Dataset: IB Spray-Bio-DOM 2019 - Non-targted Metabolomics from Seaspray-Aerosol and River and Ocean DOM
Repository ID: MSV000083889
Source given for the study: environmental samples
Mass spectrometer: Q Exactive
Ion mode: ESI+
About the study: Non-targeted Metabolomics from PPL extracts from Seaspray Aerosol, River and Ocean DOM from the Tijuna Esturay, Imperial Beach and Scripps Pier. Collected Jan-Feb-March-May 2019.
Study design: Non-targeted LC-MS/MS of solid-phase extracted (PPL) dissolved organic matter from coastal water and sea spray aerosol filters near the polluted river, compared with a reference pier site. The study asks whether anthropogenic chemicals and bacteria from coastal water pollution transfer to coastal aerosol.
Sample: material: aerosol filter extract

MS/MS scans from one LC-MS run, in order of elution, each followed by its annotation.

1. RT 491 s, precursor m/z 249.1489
top (over 50%):
249.1475 [C15H21O3+ (precursor)]
high (20 to 50%):
231.1384 [C15H19O2+ (loss of H2O)]
mid (5 to 20%):
107.0857 [C8H11+ (loss of C7H10O3)] 119.0857 [C9H11+ (loss of C6H10O3)] 121.1012 133.1013 145.1012 [C11H13+ (loss of C4H8O3)] 147.1169 [C11H15+ (loss of C4H6O3)] 161.1326 [C12H17+ (loss of C3H4O3)] 173.1327 [C13H17+ (loss of C2H4O3)] 175.0756 [C11H11O2+ (loss of C4H10O)] 185.1326 [C14H17+ (loss of CH2O2 + H2O)] 189.1275 [C13H17O+ (loss of C2H4O2)] 189.1638 193.0861 [C11H13O3+ (loss of C4H8)] 203.1433 [C14H19O+ (loss of CH2O2)] 213.1276 [C15H17O+ (loss of 2 H2O)] 231.1739
Interpretation: The ion is C15H21O3+. Class: Prenol lipids.

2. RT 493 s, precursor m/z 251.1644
top (over 50%):
251.1638 [C15H23O3+ (precursor)]
high (20 to 50%):
147.1169 [C11H15+ (loss of C4H8O3)] 175.1119 [C12H15O+ (loss of C3H8O2)] 205.1588 [C14H21O+ (loss of CH2O2)] 215.1433 [C15H19O+ (loss of 2 H2O)] 233.1538 [C15H21O2+ (loss of H2O)]
mid (5 to 20%):
81.0701 [C6H9+ (loss of C9H14O3)] 95.0856 [C7H11+ (loss of C8H12O3)] 107.0856 [C8H11+ (loss of C7H12O3)] 109.1013 [C8H13+ (loss of C7H10O3)] 119.0856 [C9H11+ (loss of C6H12O3)] 121.1012 133.1012 145.1012 [C11H13+ (loss of C4H10O3)] 157.1013 [C12H13+ (loss of C3H10O3)] 173.1326 [C13H17+ (loss of C2H6O3)] 187.1482 [C14H19+ (loss of CH2O2 + H2O)] 191.1431 [C13H19O+ (loss of C2H4O2)]
Interpretation: Level 3: related to the [M+H]+ ion of Damsin, C=C1C(=O)OC2C1CCC(C)C1CCC(=O)C12C, with +H2 (+2.0157 Da). Formula C15H22O3, [M+H]+. Suggests two more hydrogens (a reduced form). Treat the relationship as a lead only.

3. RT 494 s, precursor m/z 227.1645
top (over 50%):
123.0805 209.1537 [C13H21O2+ (loss of H2O)]
high (20 to 50%):
81.0701 [C6H9+ (loss of C7H14O3)] 93.0700 [C7H9+ (loss of C6H14O3)] 95.0856 [C7H11+ (loss of C6H12O3)] 107.0856 [C8H11+ (loss of C5H12O3)] 109.1013 [C8H13+ (loss of C5H10O3)] 121.1013 123.1169 [C9H15+ (loss of C4H8O3)] 125.0962 [C8H13O+ (loss of C5H10O2)] 133.1013 151.1119 [C10H15O+ (loss of C3H8O2)] 163.1483 [C12H19+ (loss of CH2O2 + H2O)] 167.1431 [C11H19O+ (loss of C2H4O2)] 169.1224 [C10H17O2+ (loss of C3H6O)] 173.1326 [C13H17+ (loss of 3 H2O)] 177.1639 191.1431 [C13H19O+ (loss of 2 H2O)]
Interpretation: The ion is C13H23O3+.

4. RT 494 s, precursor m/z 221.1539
top (over 50%):
161.1326 [C12H17+ (loss of C2H4O2)] 203.1432 [C14H19O+ (loss of H2O)] 221.1536 [C14H21O2+ (precursor)]
high (20 to 50%):
81.0701 [C6H9+ (loss of C8H12O2)] 95.0492 [C6H7O+ (loss of C8H14O)] 95.0856 [C7H11+ (loss of C7H10O2)] 105.0700 [C8H9+ (loss of C6H12O2)] 107.0856 [C8H11+ (loss of C6H10O2)] 119.0856 [C9H11+ (loss of C5H10O2)] 121.1012 133.1013 147.1169 [C11H15+ (loss of C3H6O2)] 161.0962 [C11H13O+ (loss of C3H8O)] 163.1118 [C11H15O+ (loss of C3H6O)] 175.1120 [C12H15O+ (loss of C2H6O)] 175.1483 [C13H19+ (loss of CH2O2)] 203.1069 203.1796
Interpretation: The ion is C14H21O2+.

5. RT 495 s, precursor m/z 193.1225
top (over 50%):
135.0805 [C9H11O+ (loss of C3H6O)] 193.1224 [C12H17O2+ (precursor)]
high (20 to 50%):
105.0700 [C8H9+ (loss of C4H8O2)] 107.0856 [C8H11+ (loss of C4H6O2)] 133.1012 147.1169 [C11H15+ (loss of CH2O2)] 161.0598 175.1118 [C12H15O+ (loss of H2O)]
mid (5 to 20%):
81.0701 [C6H9+ (loss of C6H8O2)] 91.0543 [C7H7+ (loss of C5H10O2)] 93.0699 [C7H9+ (loss of C5H8O2)] 95.0492 [C6H7O+ (loss of C6H10O)] 95.0856 [C7H11+ (loss of C5H6O2)] 99.0441 [C5H7O2+ (loss of C7H10)] 119.0856 [C9H11+ (loss of C3H6O2)] 123.0805 151.1118 [C10H15O+ (loss of C2H2O)] 175.1481
Interpretation: The ion is C12H17O2+.

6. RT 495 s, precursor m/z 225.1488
top (over 50%):
81.0701 [C6H9+ (loss of C7H12O3)] 95.0856 [C7H11+ (loss of C6H10O3)] 107.0857 [C8H11+ (loss of C5H10O3)] 109.1013 [C8H13+ (loss of C5H8O3)] 119.0857 [C9H11+ (loss of C4H10O3)] 121.1013 123.0805 147.1169 [C11H15+ (loss of C2H6O3)] 161.1326 [C12H17+ (loss of CH2O2 + H2O)] 179.1432 [C12H19O+ (loss of CH2O2)] 207.1382 [C13H19O2+ (loss of H2O)] 225.1485 [C13H21O3+ (precursor)]
high (20 to 50%):
93.0700 [C7H9+ (loss of C6H12O3)] 99.0442 [C5H7O2+ (loss of C8H14O)] 101.9500 109.0649 [C7H9O+ (loss of C6H12O2)] 160.9871 165.1277 [C11H17O+ (loss of C2H4O2)]
Interpretation: C13H21O3+; most likely C13H20O3 as [M+H]+. No structure assigned.

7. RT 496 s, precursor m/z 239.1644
top (over 50%):
95.0856 [C7H11+ (loss of C7H12O3)] 221.1539 [C14H21O2+ (loss of H2O)]
high (20 to 50%):
81.0701 [C6H9+ (loss of C8H14O3)] 93.0700 [C7H9+ (loss of C7H14O3)] 107.0856 [C8H11+ (loss of C6H12O3)] 109.1013 [C8H13+ (loss of C6H10O3)] 113.0598 [C6H9O2+ (loss of C8H14O)] 119.0857 [C9H11+ (loss of C5H12O3)] 121.1012 133.1013 135.1169 [C10H15+ (loss of C4H8O3)] 137.0962 [C9H13O+ (loss of C5H10O2)] 155.1068 [C9H15O2+ (loss of C5H8O)] 161.1327 [C12H17+ (loss of C2H6O3)] 175.1483 [C13H19+ (loss of CH2O2 + H2O)] 179.1431 [C12H19O+ (loss of C2H4O2)] 193.1589 [C13H21O+ (loss of CH2O2)] 239.1645 [C14H23O3+ (precursor)]
Interpretation: C14H23O3+; most likely C14H22O3 as [M+H]+. No structure assigned.

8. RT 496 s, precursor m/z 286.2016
top (over 50%):
193.1224 [C12H17O2+ (loss of C3H11NO2)]
high (20 to 50%):
105.0700 [C8H9+ (loss of C7H19NO4)] 107.0856 [C8H11+ (loss of C7H17NO4)] 135.0805 [C9H11O+ (loss of C6H17NO3)] 147.1169 [C11H15+ (loss of C4H13NO4)]
mid (5 to 20%):
79.0544 [C6H7+] 81.0701 [C6H9+] 93.0699 [C7H9+ (loss of C8H19NO4)] 95.0856 [C7H11+ (loss of C8H17NO4)] 99.0441 [C5H7O2+ (loss of C10H21NO2)] 119.0856 [C9H11+ (loss of C6H17NO4)] 123.0805 133.1013 153.0911 [C9H13O2+ (loss of C6H15NO2)] 165.1275 [C11H17O+ (loss of C4H11NO3)] 175.1118 [C12H15O+ (loss of C3H13NO3)] 211.1330 [C12H19O3+ (loss of C3H9NO)] 251.1643 [C15H23O3+ (loss of H2O + NH3)]
Interpretation: The ion is C15H28NO4+.
